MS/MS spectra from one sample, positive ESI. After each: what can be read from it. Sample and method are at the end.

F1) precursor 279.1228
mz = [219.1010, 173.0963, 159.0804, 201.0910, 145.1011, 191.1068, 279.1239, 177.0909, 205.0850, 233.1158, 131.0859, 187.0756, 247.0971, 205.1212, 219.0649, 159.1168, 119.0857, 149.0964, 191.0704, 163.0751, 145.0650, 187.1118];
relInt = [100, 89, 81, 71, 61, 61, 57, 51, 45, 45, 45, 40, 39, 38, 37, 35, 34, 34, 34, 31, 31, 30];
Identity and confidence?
Ion formula C15H19O5+; adduct and structure open. Estimated probability 1.00. tR 5.4 min.
Peaks:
- 119.0857 C9H11+
- 131.0859 C10H11+
- 145.0650 C10H9O+
- 145.1011 C11H13+
- 149.0964 C10H13O+
- 159.0804 C11H11O+
- 159.1168 C12H15+
- 163.0751 C10H11O2+
- 173.0963 C12H13O+
- 177.0909 C11H13O2+
- 187.0756 C12H11O2+
- 187.1118 C13H15O+
- 191.0704 C11H11O3+
- 191.1068 C12H15O2+
- 201.0910 C13H13O2+
- 219.0649 C12H11O4+
- 219.1010 C13H15O3+
- 247.0971 C14H15O4+
- 279.1239 precursor

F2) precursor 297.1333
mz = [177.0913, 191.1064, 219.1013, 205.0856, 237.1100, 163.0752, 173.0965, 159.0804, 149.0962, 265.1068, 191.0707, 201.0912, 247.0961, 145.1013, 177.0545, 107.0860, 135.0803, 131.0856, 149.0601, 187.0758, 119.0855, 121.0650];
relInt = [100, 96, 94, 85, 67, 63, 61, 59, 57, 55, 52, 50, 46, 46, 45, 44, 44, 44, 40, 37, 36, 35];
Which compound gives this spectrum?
Ion C15H21O6+, likely [M+H]+ of C15H20O6; structure open. Estimated probability 0.95. tR 5.5 min.
Peaks:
- 107.0860 C8H11+
- 119.0855 C9H11+
- 121.0650 C8H9O+
- 131.0856 C10H11+
- 135.0803 C9H11O+
- 145.1013 C11H13+
- 149.0601 C9H9O2+
- 149.0962 C10H13O+
- 159.0804 C11H11O+
- 163.0752 C10H11O2+
- 173.0965 C12H13O+
- 177.0545 C10H9O3+
- 177.0913 C11H13O2+
- 187.0758 C12H11O2+
- 191.0707 C11H11O3+
- 191.1064 C12H15O2+
- 201.0912 C13H13O2+
- 205.0856 C12H13O3+
- 219.1013 C13H15O3+
- 247.0961 C14H15O4+
- 265.1068 C14H17O5+

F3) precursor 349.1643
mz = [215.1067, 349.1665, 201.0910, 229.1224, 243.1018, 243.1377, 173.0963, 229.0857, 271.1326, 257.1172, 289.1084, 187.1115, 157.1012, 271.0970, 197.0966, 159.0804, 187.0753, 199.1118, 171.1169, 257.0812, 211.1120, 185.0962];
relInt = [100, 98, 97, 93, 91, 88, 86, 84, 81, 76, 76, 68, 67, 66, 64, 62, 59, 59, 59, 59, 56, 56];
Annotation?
Ion C19H25O6+, likely [M+H]+ of C19H24O6; structure open. Estimated probability 0.84. tR 5.5 min.
Peaks:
- 157.1012 C12H13+
- 159.0804 C11H11O+
- 171.1169 C13H15+
- 173.0963 C12H13O+
- 185.0962 C13H13O+
- 187.0753 C12H11O2+
- 187.1115 C13H15O+
- 197.0966 C14H13O+
- 199.1118 C14H15O+
- 201.0910 C13H13O2+
- 211.1120 C15H15O+
- 215.1067 C14H15O2+
- 229.0857 C14H13O3+
- 229.1224 C15H17O2+
- 243.1018 C15H15O3+
- 243.1377 C16H19O2+
- 257.1172 C16H17O3+
- 271.0970 C16H15O4+
- 271.1326 C17H19O3+
- 289.1084 C16H17O5+
- 349.1665 precursor

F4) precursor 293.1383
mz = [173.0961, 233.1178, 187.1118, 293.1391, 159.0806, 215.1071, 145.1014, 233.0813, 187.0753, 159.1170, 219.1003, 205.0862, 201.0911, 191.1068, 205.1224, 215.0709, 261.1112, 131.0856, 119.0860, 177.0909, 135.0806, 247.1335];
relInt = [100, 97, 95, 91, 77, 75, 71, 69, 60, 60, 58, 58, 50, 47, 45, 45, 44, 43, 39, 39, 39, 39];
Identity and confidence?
Ion formula C16H21O5+; adduct and structure open. Estimated probability 1.00. tR 5.5 min.
Peaks:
- 119.0860 C9H11+
- 131.0856 C10H11+
- 135.0806 C9H11O+
- 145.1014 C11H13+
- 159.0806 C11H11O+
- 159.1170 C12H15+
- 173.0961 C12H13O+
- 177.0909 C11H13O2+
- 187.0753 C12H11O2+
- 187.1118 C13H15O+
- 191.1068 C12H15O2+
- 201.0911 C13H13O2+
- 205.0862 C12H13O3+
- 205.1224 C13H17O2+
- 215.0709 C13H11O3+
- 215.1071 C14H15O2+
- 233.0813 C13H13O4+
- 233.1178 C14H17O3+
- 247.1335 C15H19O3+
- 293.1391 precursor

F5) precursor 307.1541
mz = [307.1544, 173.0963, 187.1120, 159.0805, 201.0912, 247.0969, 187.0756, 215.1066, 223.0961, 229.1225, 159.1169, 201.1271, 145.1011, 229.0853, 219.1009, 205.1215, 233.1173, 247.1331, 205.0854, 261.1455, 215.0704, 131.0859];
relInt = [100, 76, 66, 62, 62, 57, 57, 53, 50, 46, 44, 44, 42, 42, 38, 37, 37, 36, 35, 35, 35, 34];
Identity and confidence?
Ion formula C17H23O5+; adduct and structure open. Estimated probability 1.00. tR 5.6 min.
Peaks:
- 131.0859 C10H11+
- 145.1011 C11H13+
- 159.0805 C11H11O+
- 159.1169 C12H15+
- 173.0963 C12H13O+
- 187.0756 C12H11O2+
- 187.1120 C13H15O+
- 201.0912 C13H13O2+
- 201.1271 C14H17O+
- 205.0854 C12H13O3+
- 215.1066 C14H15O2+
- 223.0961 C12H15O4+
- 229.1225 C15H17O2+
- 233.1173 C14H17O3+
- 247.0969 C14H15O4+
- 247.1331 C15H19O3+
- 307.1544 precursor

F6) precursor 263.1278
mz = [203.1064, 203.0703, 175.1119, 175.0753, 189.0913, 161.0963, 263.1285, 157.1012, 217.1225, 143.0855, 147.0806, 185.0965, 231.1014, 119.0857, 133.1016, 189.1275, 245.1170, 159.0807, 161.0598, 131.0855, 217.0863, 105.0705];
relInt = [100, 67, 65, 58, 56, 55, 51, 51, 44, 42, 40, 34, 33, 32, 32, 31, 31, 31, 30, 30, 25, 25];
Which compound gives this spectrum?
Ion formula C15H19O4+; adduct and structure open. Estimated probability 1.00. tR 5.6 min.
Peaks:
- 105.0705 C8H9+
- 119.0857 C9H11+
- 131.0855 C10H11+
- 133.1016 C10H13+
- 143.0855 C11H11+
- 147.0806 C10H11O+
- 157.1012 C12H13+
- 159.0807 C11H11O+
- 161.0598 C10H9O2+
- 161.0963 C11H13O+
- 175.0753 C11H11O2+
- 175.1119 C12H15O+
- 185.0965 C13H13O+
- 189.0913 C12H13O2+
- 189.1275 C13H17O+
- 203.0703 C12H11O3+
- 203.1064 C13H15O2+
- 217.0863 C13H13O3+
- 217.1225 C14H17O2+
- 231.1014 C14H15O3+
- 245.1170 C15H17O3+
- 263.1285 precursor

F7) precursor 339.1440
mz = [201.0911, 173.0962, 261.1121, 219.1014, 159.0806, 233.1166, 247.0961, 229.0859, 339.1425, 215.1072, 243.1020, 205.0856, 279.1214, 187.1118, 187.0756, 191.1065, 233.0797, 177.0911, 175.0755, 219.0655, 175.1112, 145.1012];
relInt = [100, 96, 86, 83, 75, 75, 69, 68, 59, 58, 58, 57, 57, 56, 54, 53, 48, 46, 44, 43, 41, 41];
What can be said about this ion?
Ion C17H23O7+, likely [M+H]+ of C17H22O7; structure open. Estimated probability 0.95. tR 5.6 min.
Peaks:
- 145.1012 C11H13+
- 159.0806 C11H11O+
- 173.0962 C12H13O+
- 175.0755 C11H11O2+
- 175.1112 C12H15O+
- 177.0911 C11H13O2+
- 187.0756 C12H11O2+
- 187.1118 C13H15O+
- 191.1065 C12H15O2+
- 201.0911 C13H13O2+
- 205.0856 C12H13O3+
- 215.1072 C14H15O2+
- 219.0655 C12H11O4+
- 219.1014 C13H15O3+
- 229.0859 C14H13O3+
- 243.1020 C15H15O3+
- 247.0961 C14H15O4+
- 261.1121 C15H17O4+
- 339.1425 precursor

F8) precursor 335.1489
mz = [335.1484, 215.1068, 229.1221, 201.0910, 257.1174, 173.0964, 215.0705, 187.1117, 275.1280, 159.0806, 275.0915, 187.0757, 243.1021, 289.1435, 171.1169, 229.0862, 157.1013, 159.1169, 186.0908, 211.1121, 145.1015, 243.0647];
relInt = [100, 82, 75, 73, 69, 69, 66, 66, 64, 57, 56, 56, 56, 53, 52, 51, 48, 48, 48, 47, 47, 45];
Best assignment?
Ion formula C18H23O6+; adduct and structure open. Estimated probability 1.00. tR 5.6 min.
Peaks:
- 145.1015 C11H13+
- 157.1013 C12H13+
- 159.0806 C11H11O+
- 159.1169 C12H15+
- 171.1169 C13H15+
- 173.0964 C12H13O+
- 187.0757 C12H11O2+
- 187.1117 C13H15O+
- 201.0910 C13H13O2+
- 211.1121 C15H15O+
- 215.0705 C13H11O3+
- 215.1068 C14H15O2+
- 229.0862 C14H13O3+
- 229.1221 C15H17O2+
- 243.1021 C15H15O3+
- 257.1174 C16H17O3+
- 275.0915 C15H15O5+
- 275.1280 C16H19O4+
- 289.1435 C17H21O4+
- 335.1484 precursor

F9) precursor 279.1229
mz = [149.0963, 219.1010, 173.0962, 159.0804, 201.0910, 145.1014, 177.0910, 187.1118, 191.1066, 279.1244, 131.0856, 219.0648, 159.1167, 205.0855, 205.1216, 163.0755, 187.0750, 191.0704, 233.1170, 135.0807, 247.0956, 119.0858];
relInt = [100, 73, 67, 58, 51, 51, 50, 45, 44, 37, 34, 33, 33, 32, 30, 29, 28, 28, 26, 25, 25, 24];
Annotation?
Ion formula C15H19O5+; adduct and structure open. Estimated probability 1.00. tR 5.6 min.
Peaks:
- 119.0858 C9H11+
- 131.0856 C10H11+
- 135.0807 C9H11O+
- 145.1014 C11H13+
- 149.0963 C10H13O+
- 159.0804 C11H11O+
- 159.1167 C12H15+
- 163.0755 C10H11O2+
- 173.0962 C12H13O+
- 177.0910 C11H13O2+
- 187.0750 C12H11O2+
- 187.1118 C13H15O+
- 191.0704 C11H11O3+
- 191.1066 C12H15O2+
- 201.0910 C13H13O2+
- 205.0855 C12H13O3+
- 219.0648 C12H11O4+
- 233.1170 C14H17O3+
- 279.1244 precursor

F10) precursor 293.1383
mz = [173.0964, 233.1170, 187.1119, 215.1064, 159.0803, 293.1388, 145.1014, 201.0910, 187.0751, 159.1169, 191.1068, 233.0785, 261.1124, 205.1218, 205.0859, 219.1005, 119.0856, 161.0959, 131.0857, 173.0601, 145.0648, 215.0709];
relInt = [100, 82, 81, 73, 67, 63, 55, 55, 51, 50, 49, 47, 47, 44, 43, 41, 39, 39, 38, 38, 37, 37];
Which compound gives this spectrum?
Ion formula C16H21O5+; adduct and structure open. Estimated probability 1.00. tR 5.6 min.
Peaks:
- 119.0856 C9H11+
- 131.0857 C10H11+
- 145.0648 C10H9O+
- 145.1014 C11H13+
- 159.0803 C11H11O+
- 159.1169 C12H15+
- 161.0959 C11H13O+
- 173.0601 C11H9O2+
- 173.0964 C12H13O+
- 187.0751 C12H11O2+
- 187.1119 C13H15O+
- 191.1068 C12H15O2+
- 201.0910 C13H13O2+
- 205.0859 C12H13O3+
- 205.1218 C13H17O2+
- 215.0709 C13H11O3+
- 215.1064 C14H15O2+
- 233.1170 C14H17O3+
- 261.1124 C15H17O4+
- 293.1388 precursor

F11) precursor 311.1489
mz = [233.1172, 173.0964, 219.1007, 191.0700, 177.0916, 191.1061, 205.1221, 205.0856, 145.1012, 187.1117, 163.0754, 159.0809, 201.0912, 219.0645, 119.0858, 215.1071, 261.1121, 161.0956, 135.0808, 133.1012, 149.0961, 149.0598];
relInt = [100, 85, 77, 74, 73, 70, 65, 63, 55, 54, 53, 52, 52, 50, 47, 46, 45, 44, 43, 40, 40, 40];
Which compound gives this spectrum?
Ion C16H23O6+, likely [M+H]+ of C16H22O6; structure open. Estimated probability 0.95. tR 5.6 min.
Peaks:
- 119.0858 C9H11+
- 133.1012 C10H13+
- 135.0808 C9H11O+
- 145.1012 C11H13+
- 149.0598 C9H9O2+
- 149.0961 C10H13O+
- 159.0809 C11H11O+
- 161.0956 C11H13O+
- 163.0754 C10H11O2+
- 173.0964 C12H13O+
- 177.0916 C11H13O2+
- 187.1117 C13H15O+
- 191.0700 C11H11O3+
- 191.1061 C12H15O2+
- 201.0912 C13H13O2+
- 205.0856 C12H13O3+
- 205.1221 C13H17O2+
- 215.1071 C14H15O2+
- 233.1172 C14H17O3+
- 261.1121 C15H17O4+

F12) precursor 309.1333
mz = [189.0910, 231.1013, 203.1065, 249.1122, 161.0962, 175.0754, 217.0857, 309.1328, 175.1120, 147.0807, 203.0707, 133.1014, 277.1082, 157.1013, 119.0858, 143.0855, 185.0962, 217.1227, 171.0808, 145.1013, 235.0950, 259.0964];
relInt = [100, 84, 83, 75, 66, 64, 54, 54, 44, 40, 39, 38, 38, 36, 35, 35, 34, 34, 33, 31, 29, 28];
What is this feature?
Ion C16H21O6+, likely [M+H]+ of C16H20O6; structure open. Estimated probability 0.86. tR 5.6 min.
Peaks:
- 119.0858 C9H11+
- 133.1014 C10H13+
- 143.0855 C11H11+
- 145.1013 C11H13+
- 147.0807 C10H11O+
- 157.1013 C12H13+
- 161.0962 C11H13O+
- 171.0808 C12H11O+
- 175.0754 C11H11O2+
- 175.1120 C12H15O+
- 185.0962 C13H13O+
- 189.0910 C12H13O2+
- 203.0707 C12H11O3+
- 203.1065 C13H15O2+
- 217.0857 C13H13O3+
- 217.1227 C14H17O2+
- 231.1013 C14H15O3+
- 249.1122 C14H17O4+
- 259.0964 C15H15O4+
- 277.1082 C15H17O5+
- 309.1328 precursor

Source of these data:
Source given for the study: environmental samples
MS platform: Q Exactive HF
Preparation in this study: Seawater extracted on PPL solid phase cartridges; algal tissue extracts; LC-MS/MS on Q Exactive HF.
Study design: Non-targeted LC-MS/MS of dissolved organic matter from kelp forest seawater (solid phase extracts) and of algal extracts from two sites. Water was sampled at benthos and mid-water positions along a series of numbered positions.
Sample: extract: PPL solid phase extraction; material: seawater dissolved organic matter; setting: kelp forest site 1; water position: Mid_water
Project: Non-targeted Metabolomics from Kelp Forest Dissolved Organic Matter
Tags: Dissolved Organic Matter, DOM, Metabolomics, Kelp, Algae
